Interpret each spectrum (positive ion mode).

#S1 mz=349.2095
67.0546:22 C5H7+
81.0700:22 C6H9+
83.0856:12 C6H11+
93.0698:12 C7H9+
95.0855:13 C7H11+
97.1011:10 C7H13+
99.0804:9 C6H11O+
109.1011:28 C8H13+
125.0961:11 C8H13O+
133.1010:10 C10H13+
135.1166:10 C10H15+
138.0524:32 C5H9NNaO2+
149.1325:21 C11H17+
155.1066:21 C9H15O2+ (loss of C8H15N2NaO2)
173.1171:54 C9H17O3+ (loss of C8H13N2NaO)
189.1123:11 C9H17O4+ (loss of C8H13N2Na)
195.1378:34 C12H19O2+ (loss of C5H11N2NaO2)
213.1487:15 C12H21O3+ (loss of C5H9N2NaO)
252.1567:39 C12H23NNaO3+ (loss of C5H7NO)
277.2155:22 C16H30NaO2+ (loss of CN2O2)
279.2314:12
349.2095:100 C17H30N2NaO4+ (precursor)
Likely formula C17H30N2O4 ([M+Na]+, ion C17H30N2NaO4+). Likely class: Carboxylic acids and derivatives. Another ion of the same compound would help confirm this. Confidence 0.91. Observed at 3.8 min.

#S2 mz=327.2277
70.0654:18 C4H8N+
86.0965:40 C5H12N+
116.0705:100 C5H10NO2+
117.0740:5
184.1695:10 C11H22NO+ (loss of C6H9NO3)
212.1645:5 C12H22NO2+ (loss of C5H9NO2)
Likely formula C17H30N2O4 ([M+H]+, ion C17H31N2O4+). Likely class: Carboxylic acids and derivatives. Confidence 0.99. Observed at 3.8 min.

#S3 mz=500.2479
85.0285:4
141.0181:16 C6H5O4+
151.0754:100 C9H11O2+
152.0788:9
163.0753:10 C10H11O2+
175.0753:13 C11H11O2+
177.0910:5 C11H13O2+
191.1065:39 C12H15O2+
192.1100:4
203.1065:4 C13H15O2+
217.0857:4 C13H13O3+
247.0962:3
261.1845:3
271.1688:14 C18H23O2+
289.1792:66 C18H25O3+
290.1825:13
291.0859:4
307.1896:13 C18H27O4+ (loss of C6H11NO6)
Likely formula C24H34O10 ([M+NH4]+, ion C24H38NO10+). Confidence 0.99. Observed at 3.7 min.

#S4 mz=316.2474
60.0812:12 C3H10N+
85.0286:100 C4H5O2+
86.0318:4
149.0598:9
155.1434:4 C10H19O+ (loss of C7H15NO3)
257.1744:9 C14H25O4+ (loss of C3H9N)
316.2481:41 C17H34NO4+ (precursor)
CAR 10:0, C17H33NO4, [M+H]+ (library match). Branching and the place of the chain on the backbone are not determined. Belongs to acylcarnitine. Observed at 4.0 min.

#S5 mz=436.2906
67.0546:40 C5H7+
69.0702:21 C5H9+
81.0700:75 C6H9+
93.0700:22 C7H9+
95.0856:75 C7H11+
107.0854:18 C8H11+
109.1011:47 C8H13+
121.1012:36 C9H13+
123.1168:25 C9H15+
133.1013:21 C10H13+
135.1167:31 C10H15+
137.1323:21 C10H17+
147.1163:21 C11H15+
149.1321:18 C11H17+
161.1324:21 C12H17+
243.2112:21 C18H27+ (loss of C3H15NO8)
261.2209:37 C18H29O+ (loss of C3H13NO7)
279.2309:34 C18H31O2+ (loss of C3H11NO6)
347.2217:19 C21H31O4+ (loss of H11NO4)
365.2324:31 C21H33O5+ (loss of H9NO3)
383.2426:100 C21H35O6+ (loss of 2 H2O + NH3)
384.2454:21
Likely formula C21H38O8 ([M+NH4]+, ion C21H42NO8+). Confidence 0.92. Observed at 3.9 min.

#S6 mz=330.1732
57.0704:17 C4H9+
67.0546:12 C5H7+
71.0858:22 C5H11+
81.0700:19 C6H9+
88.0393:18 C3H6NO2+
96.0443:11 C5H6NO+
109.1012:11 C8H13+
123.1166:11 C9H15+
139.0211:12 C7H7OS+ (loss of C9H21NO3)
141.1273:47 C9H17O+ (loss of C7H11NO3S)
149.0961:12 C10H13O+ (loss of C6H15NO3S)
208.1695:100 C13H22NO+ (loss of C3H6O3S)
209.1534:31 C13H21O2+ (loss of C3H7NO2S)
225.1307:83 C13H21OS+ (loss of C3H7NO3)
226.1349:13
226.1800:28 C13H24NO2+ (loss of C3H4O2S)
244.1357:13 C12H22NO2S+ (loss of C4H6O2)
260.0370:44
266.1566:16 C15H24NOS+ (loss of CH2O2 + H2O)
299.1386:11
312.1625:12 C16H26NO3S+ (loss of H2O)
330.1726:64 C16H28NO4S+ (precursor)
Ion formula C16H28NO4S+; adduct and structure open. Likely class: Carboxylic acids and derivatives. Confidence 0.99. Observed at 3.9 min.

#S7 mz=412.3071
60.0812:12 C3H10N+
67.0545:4 C5H7+
69.0703:5 C5H9+
70.0652:4
81.0700:14 C6H9+
85.0285:66 C4H5O2+
93.0698:4
95.0856:19 C7H11+
107.0857:5 C8H11+
109.1013:10 C8H13+
118.0862:100 C5H12NO2+
121.1011:10 C9H13+
123.1169:4 C9H15+
133.1013:4
135.1166:5 C10H15+
145.1007:4
159.1163:4
377.2780:4
395.2938:5
412.3078:57 C23H42NO5+ (precursor)
Level 3: CAR 16:2;O | C23H41NO5 | [M+H]+. Observed at 4.0 min.

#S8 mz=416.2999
60.0812:22 C3H10N+
67.0545:4 C5H7+
69.0702:4 C5H9+
81.0701:9 C6H9+
85.0285:100 C4H5O2+
93.0698:4 C7H9+
95.0855:12 C7H11+
107.0855:4 C8H11+
109.1012:6 C8H13+
121.1011:8 C9H13+
135.1167:7 C10H15+
144.1019:4 C7H14NO2+
167.0701:7 C9H11O3+
181.0493:4
191.1792:7 C14H23+
209.1895:6 C14H25O+
216.1053:14
230.1209:11
273.2055:28 C15H29O4+ (loss of C7H13NO2)
274.2085:4
311.2193:4
416.3001:95 C22H42NO6+ (precursor)
acylcarnitine; CAR 15:1;O2; C22H41NO6; [M+H]+. The places of the oxygens and of any double bond are not determined. Observed at 4.0 min.

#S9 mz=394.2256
67.0546:84 C5H7+
69.0702:37 C5H9+
70.0653:50
81.0701:100 C6H9+
86.0964:35
93.0700:40 C7H9+
95.0855:86 C7H11+
97.1012:25 C7H13+
107.0855:41 C8H11+
109.1011:93 C8H13+
121.1008:46 C9H13+
123.1166:28 C9H15+
133.1011:30 C10H13+
135.1168:34 C10H15+
161.1324:26 C12H17+
189.1123:26 C9H17O4+
277.2158:96
279.2321:42
301.0695:30
359.1894:64 C18H31O5S+ (loss of H2O + NH3)
375.3017:56
377.2801:33
Ion formula C18H36NO6S+; adduct and structure open. Confidence 0.97. Observed at 4.0 min.

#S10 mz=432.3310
60.0812:16 C3H10N+
67.0545:7 C5H7+
69.0702:11 C5H9+
81.0701:11 C6H9+
83.0858:8 C6H11+
85.0285:100 C4H5O2+
95.0855:14 C7H11+
97.1012:9 C7H13+
107.0855:6 C8H11+
109.1012:13 C8H13+
121.1011:7 C9H13+
135.1165:8 C10H15+
139.1116:11 C9H15O+
144.1017:6 C7H14NO2+
146.0269:16
151.1116:14 C10H15O+
155.1066:6 C9H15O2+
173.1171:10 C9H17O3+
275.1991:6
293.2104:44
294.2136:10
432.3318:78 C23H46NO6+ (precursor)
Lipid: CAR 16:0;O2 (C23H45NO6, [M+H]+). The places of the oxygens and of any double bond are not determined. Observed at 3.7 min.

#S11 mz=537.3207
60.0812:26 C3H10N+
81.0700:9 C6H9+
85.0285:100 C4H5O2+
95.0856:9 C7H11+
109.1012:8 C8H13+
121.1009:6 C9H13+
123.1166:5 C9H15+
126.0219:64 C2H8NO3S+
135.1166:6 C10H15+
144.1018:23 C7H14NO2+
148.0038:17
149.1327:6 C11H17+
177.0544:7 C10H9O3+
205.1949:6 C15H25+
223.2060:8 C15H27O+
287.2212:28 C16H31O4+
358.2049:11 C18H32NO4S+ (loss of C7H17NO4)
376.2146:6 C18H34NO5S+ (loss of C7H15NO3)
411.3204:10 C23H43N2O4+ (loss of C2H6O4S)
412.3053:47 C23H42NO5+ (loss of C2H7NO3S)
413.3095:12
537.3199:89 C25H49N2O8S+ (precursor)
Likely formula C25H48N2O8S ([M+H]+, ion C25H49N2O8S+). Likely class: Fatty Acyls. Confidence 0.97. Observed at 3.7 min.
Ranked candidates for C25H48N2O8S [M+H]+: C[N+](C)(C)CC(CC(=O)[O-])OC(=O)CCCCCCCCCCCCCCC(=O)NCCS(=O)(=O)O (in silico), p=0.21; other, p=0.79

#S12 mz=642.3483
60.0812:27 C3H10N+
85.0285:93 C4H5O2+
86.0963:6 C5H12N+
123.0439:74 C7H7O2+
141.0179:9 C6H5O4+
144.1019:7 C7H14NO2+
151.0391:6 C8H7O3+
163.0753:7 C10H11O2+
167.0700:21 C9H11O3+
173.0599:6 C11H9O2+
180.1022:6 C10H14NO2+
181.0494:35 C9H9O4+
191.0701:38 C11H11O3+
225.0752:7 C11H13O5+
263.0907:6 C14H15O5+
305.2104:55 C19H29O3+
306.2132:10
407.2438:9 C23H35O6+
417.1534:6
466.3162:100 C26H44NO6+ (loss of C6H8O6)
467.3178:28
642.3484:17 C32H52NO12+ (precursor)
Likely formula C32H51NO12 ([M+H]+, ion C32H52NO12+). Likely class: Fatty Acyls. Confidence 0.91. Observed at 3.7 min.
Ranked candidates for C32H51NO12 [M+H]+: C[N+](C)(C)CC(CC(=O)[O-])OC(=O)CCCCCCCCCCCCc1cc(O)cc(OC2OC(C(=O)O)C(O)C(O)C2O)c1 (in silico), p=0.20; other, p=0.80

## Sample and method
Organism or sample type: Mus musculus
MS platform: Q Exactive
Preparation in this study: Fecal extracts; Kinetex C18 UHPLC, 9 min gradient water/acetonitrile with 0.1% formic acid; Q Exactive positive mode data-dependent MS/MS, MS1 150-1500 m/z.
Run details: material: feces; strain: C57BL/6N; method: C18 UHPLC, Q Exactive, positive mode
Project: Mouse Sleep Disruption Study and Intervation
Keywords: Sleep Disruption
MassIVE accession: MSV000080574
